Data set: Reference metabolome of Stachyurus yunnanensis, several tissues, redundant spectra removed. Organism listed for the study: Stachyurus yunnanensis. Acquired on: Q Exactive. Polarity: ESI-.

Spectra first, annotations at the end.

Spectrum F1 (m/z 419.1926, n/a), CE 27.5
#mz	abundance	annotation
59.014	892	C2H3O2-
71.014	585	C3H3O2-
73.030	212	C3H5O2-
85.030	64	C4H5O2-
89.025	999	C3H5O3-
97.030	23
99.009	290	C4H3O3-
101.025	380	C4H5O3-
113.025	124	C5H5O3-
119.035	95	C4H7O4-
125.025	49	C6H5O3-
131.035	188	C5H7O4-
143.035	34
149.046	512	C5H9O5-
161.046	40	C6H9O5-
179.056	25
191.056	130	C7H11O6-
221.065	25
251.078	33
419.191	104	C19H31O10- precursor
Spectrum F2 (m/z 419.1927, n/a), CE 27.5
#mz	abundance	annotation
59.014	836	C2H3O2-
61.988	41
71.014	571	C3H3O2-
73.030	217	C3H5O2-
83.014	29
85.029	89	C4H5O2-
89.025	999	C3H5O3-
90.028	24
95.014	26
99.009	291	C4H3O3-
101.025	314	C4H5O3-
113.025	104	C5H5O3-
119.035	36
125.025	92	C6H5O3-
131.035	177	C5H7O4-
149.046	461	C5H9O5-
161.046	33
169.014	27
191.056	133	C7H11O6-
233.066	20
344.100	22
Spectrum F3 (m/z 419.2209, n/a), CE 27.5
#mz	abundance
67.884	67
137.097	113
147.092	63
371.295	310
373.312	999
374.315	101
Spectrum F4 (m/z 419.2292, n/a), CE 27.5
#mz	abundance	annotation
57.034	22	C3H5O-
59.014	904	C2H3O2-
71.014	410	C3H3O2-
72.993	21	C2HO3-
73.029	25	C3H5O2-
83.014	30	C4H3O2-
83.050	403	C5H7O-
85.030	78	C4H5O2-
87.009	24	C3H3O3-
89.025	397	C3H5O3-
95.014	24	C5H3O2-
97.030	19	C5H5O2-
101.025	251	C4H5O3-
113.025	139	C5H5O3-
119.035	201	C4H7O4-
139.113	68
143.035	23
161.045	21	C6H9O5-
179.057	42
239.165	306	C14H23O3-
240.168	38
257.176	63	C14H25O4-
287.222	33
419.228	999	C20H35O9- precursor
Spectrum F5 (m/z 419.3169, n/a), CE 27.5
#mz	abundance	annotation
80.027	12
137.097	22	C9H13O-
149.098	5
345.282	5
355.264	6
357.281	5
371.296	100	C25H39O2- (CH4O2 lost)
372.299	15
373.311	167	C25H41O2- (CH2O2 lost)
374.315	28
419.317	999	C26H43O4- precursor
Spectrum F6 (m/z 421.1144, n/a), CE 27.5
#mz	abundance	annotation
59.014	20
69.074	32
99.009	214	C4H3O3-
101.024	41	C4H5O3-
117.020	105	C4H5O4-
125.025	23
145.014	672	C5H5O5-
163.025	999	C5H7O6-
164.028	27
169.015	26
187.076	68	C12H11O2-
231.102	45	C14H15O3-
275.092	36
421.114	46	C20H21O10- precursor
Spectrum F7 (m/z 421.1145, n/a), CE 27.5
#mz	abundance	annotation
99.009	198	C4H3O3-
101.024	45	C4H5O3-
117.019	105	C4H5O4-
145.014	711	C5H5O5-
163.025	999	C5H7O6-
164.029	23
187.076	61	C12H11O2-
231.103	44	C14H15O3-
275.093	38
421.114	25	C20H21O10- precursor
Spectrum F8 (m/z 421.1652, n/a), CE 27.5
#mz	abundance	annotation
57.034	41	C3H5O-
59.014	326	C2H3O2-
70.030	127	C3H4NO-
71.014	87	C3H3O2-
71.050	153	C4H7O-
73.029	32
85.030	31
87.009	20
87.056	46	C3H7N2O-
89.025	100	C3H5O3-
99.045	62	C5H7O2-
101.025	63	C4H5O3-
113.025	43	C5H5O3-
116.072	23
119.035	33
125.025	30
129.056	20
130.033	92	C5H8NOS-
146.082	814	C6H12NO3-
147.060	42	C5H11N2OS-
147.086	21
169.014	34
179.056	23
217.119	193	C9H17N2O4-
241.108	25
277.123	999	C11H21N2O4S-
278.126	79
403.233	25
Spectrum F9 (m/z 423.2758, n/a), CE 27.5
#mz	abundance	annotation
165.129	57	C11H17O-
183.139	999	C11H19O2-
184.143	45
195.139	161	C12H19O2-
213.150	133	C12H21O3-
227.128	56	C12H19O4-
361.275	98	C23H37O3- (CH2O3 lost)
423.275	301	C24H39O6- precursor
Spectrum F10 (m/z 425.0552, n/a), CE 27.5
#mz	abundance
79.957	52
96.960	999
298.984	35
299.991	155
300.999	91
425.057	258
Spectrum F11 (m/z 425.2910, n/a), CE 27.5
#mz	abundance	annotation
59.014	30	C2H3O2-
62.961	10
71.014	23	C3H3O2-
131.950	10
177.129	10
183.139	104	C11H19O2-
195.139	232	C12H19O2-
196.143	18
211.134	331	C12H19O3-
212.137	17
213.150	88	C12H21O3-
223.135	12
291.198	15	C18H27O3-
299.134	11
299.992	26
309.207	77	C18H29O4-
315.270	27	C22H35O-
359.259	36	C23H35O3- (CH6O3 lost)
359.302	15
377.269	26	C23H37O4- (CH4O2 lost)
425.291	999	C24H41O6- precursor
Spectrum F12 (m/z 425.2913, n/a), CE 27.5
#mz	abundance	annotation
59.014	18	C2H3O2-
167.144	7
177.128	7
183.139	108	C11H19O2-
184.143	8
193.123	11
195.139	220	C12H19O2-
196.143	14
211.134	323	C12H19O3-
212.138	25
213.149	86	C12H21O3-
309.206	7
315.270	36	C22H35O-
341.248	8
359.260	30	C23H35O3- (CH6O3 lost)
377.270	33	C23H37O4- (CH4O2 lost)
395.281	11
407.281	15	C24H39O5- (H2O lost)
425.291	999	C24H41O6- precursor
Spectrum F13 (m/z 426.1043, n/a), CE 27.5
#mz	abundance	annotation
107.014	182
111.009	20
124.017	206	C6H4O3-•
125.025	417	C6H5O3-
140.012	31
168.007	33
169.014	999	C7H5O5-
170.018	38
202.051	38
246.041	38
426.104	238	C18H20NO11- precursor
Spectrum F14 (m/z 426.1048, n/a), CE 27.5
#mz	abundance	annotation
59.014	27
107.014	214
111.009	23
123.009	26
124.017	166	C6H4O3-•
125.025	448	C6H5O3-
139.004	31
140.012	38
168.007	41
169.014	999	C7H5O5-
170.018	46
202.051	35
211.025	39
246.041	28
271.046	65	C11H11O8-
426.105	244	C18H20NO11- precursor
Spectrum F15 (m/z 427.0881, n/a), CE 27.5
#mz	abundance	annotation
59.014	61	C2H3O2-
71.014	23
107.014	36
123.009	35
124.017	138	C6H4O3-•
125.025	211	C6H5O3-
140.012	24
168.007	136	C7H4O5-•
169.014	303	C7H5O5-
211.025	560	C9H7O6-
212.028	32
271.046	999	C11H11O8-
272.050	60
331.067	95	C13H15O10- (C5H4O2 lost)
Spectrum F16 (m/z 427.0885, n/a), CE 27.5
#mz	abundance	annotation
59.014	46	C2H3O2-
71.014	21
107.014	32
123.009	40
124.017	139	C6H4O3-•
125.025	218	C6H5O3-
168.007	128	C7H4O5-•
169.014	304	C7H5O5-
170.018	27
211.025	508	C9H7O6-
212.029	25
271.046	999	C11H11O8-
272.050	57
331.068	87	C13H15O10- (C5H4O2 lost)
Spectrum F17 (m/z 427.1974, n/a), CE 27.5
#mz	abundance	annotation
59.014	619	C2H3O2-
71.014	190	C3H3O2-
73.030	118	C3H5O2-
83.014	39
85.030	53	C4H5O2-
89.025	80	C3H5O3-
95.014	21
101.025	110	C4H5O3-
113.025	70	C5H5O3-
115.004	62	C4H3O4-
117.035	227	C8H5O-
119.035	32
119.050	75	C8H7O-
125.025	38
133.014	38
145.030	999	C9H5O2-
146.033	44
153.092	76	C9H13O2-
161.046	28
163.040	112	C9H7O3-
169.015	28
176.048	63
177.092	71	C11H13O2-
205.087	105	C12H13O3-
205.123	61	C13H17O2-
249.113	136	C14H17O4-
267.123	108	C14H19O5-
367.178	34
Spectrum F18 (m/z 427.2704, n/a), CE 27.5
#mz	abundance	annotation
59.014	999	C2H3O2-
91.040	34
293.213	130	C18H29O3-
295.228	24
311.223	33
427.269	31	C23H39O7- precursor
Spectrum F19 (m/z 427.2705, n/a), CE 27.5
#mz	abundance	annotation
59.014	999	C2H3O2-
71.013	26
95.107	25
98.117	26
103.047	29
138.931	25
293.214	126
360.172	31
Spectrum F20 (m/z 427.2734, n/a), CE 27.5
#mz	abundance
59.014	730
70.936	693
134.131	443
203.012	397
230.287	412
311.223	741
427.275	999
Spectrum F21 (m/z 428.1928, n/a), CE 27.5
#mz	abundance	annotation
59.014	430	C2H3O2-
71.014	238	C3H3O2-
73.029	43	C3H5O2-
85.030	69	C4H5O2-
89.025	159	C3H5O3-
95.014	22
96.960	41
101.025	146	C4H5O3-
113.025	92	C5H5O3-
119.035	95	C4H7O4-
121.065	22
125.025	33
131.035	43	C5H7O4-
161.046	125	C6H9O5-
163.113	180	C11H15O-
169.014	26
175.099	20
175.113	80	C12H15O-
187.113	39
205.049	21
205.124	999	C13H17O2-
206.127	55
221.067	134	C8H13O7-
367.176	34
Spectrum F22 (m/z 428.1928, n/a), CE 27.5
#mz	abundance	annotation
59.014	999	C2H3O2-
61.988	134
71.014	470	C3H3O2-
73.030	80	C3H5O2-
85.030	137	C4H5O2-
87.009	100	C3H3O3-
89.025	402	C3H5O3-
93.035	81	C6H5O-
99.045	51	C5H7O2-
101.025	177	C4H5O3-
113.025	235	C5H5O3-
119.035	113	C4H7O4-
121.029	83	C7H5O2-
123.009	72
125.024	52	C6H5O3-
133.055	57
134.037	78
137.024	68	C7H5O3-
139.040	669	C7H7O3-
143.035	62	C6H7O4-
149.046	93	C5H9O5-
161.046	52	C6H9O5-
179.056	63	C6H11O6-
205.124	117	C13H17O2-
249.113	131	C14H17O4-
377.974	55
385.186	73	C19H29O8- (HNCO lost)
421.912	49

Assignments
F1 (419.1926): Likely formula C19H32O10 ([M-H]-, ion C19H31O10-). Confidence 0.86.
F2 (419.1927): The ion is C19H31O10-.
F3 (419.2209): Unassigned.
F4 (419.2292): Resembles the [M-H]- spectrum of 2-(6-hydroxy-2,6-dimethylocta-2,7-dienoxy)-6-(hydroxymethyl)oxane-3,4,5-triol (C=CC(C)(O)CCC=C(C)COC1OC(CO)C(O)C(O)C1O, m/z 331.1762); the precursor differs by +C4H8O2. Formula C20H36O9, [M-H]-. Treat the relationship as a lead only.
F5 (419.3169): The ion is C26H43O4-. Likely class: Steroids and steroid derivatives.
F6 (421.1144): Likely formula C20H22O10 ([M-H]-, ion C20H21O10-).
F7 (421.1145): Likely formula C20H22O10 ([M-H]-, ion C20H21O10-). Confidence 0.98.
F8 (421.1652): Likely formula C17H30N2O8S ([M-H]-, ion C17H29N2O8S-).
Ranked candidates for C17H30N2O8S [M-H]-: COC(=O)CC(SCCNC(=O)CCNC(=O)C(O)C(C)(C)CO)C(=O)OC: 0.08 | CC(C)(CO)C(O)C(=O)NCCC(=O)NCCSC(=O)CC(O)CCC(=O)O: 0.04 | other: 0.88
F9 (423.2758): Ion formula probably C24H39O6-. Confidence 0.76.
F10 (425.0552): No confident match or formula.
F11 (425.2910): The ion is C24H41O6-. Likely class: Fatty Acyls.
F12 (425.2913): The ion is C24H41O6-. Likely class: Fatty Acyls.
F13 (426.1043): Likely formula C18H21NO11 ([M-H]-, ion C18H20NO11-).
F14 (426.1048): Likely formula C18H21NO11 ([M-H]-, ion C18H20NO11-). Confidence 0.99.
F15 (427.0881): Likely formula C18H20O12 ([M-H]-, ion C18H19O12-).
F16 (427.0885): Likely formula C18H20O12 ([M-H]-, ion C18H19O12-).
F17 (427.1974): Likely formula C21H32O9 ([M-H]-, ion C21H31O9-).
F18 (427.2704): The ion is C23H39O7-. Confidence 1.00.
F19 (427.2705): The ion is C23H39O7-. Confidence 1.00.
F20 (427.2734): No annotation.
F21 (428.1928): Ion C20H30NO9-; neutral C20H31NO9, RDBE 6; structure open.
F22 (428.1928): The ion is C20H30NO9-.
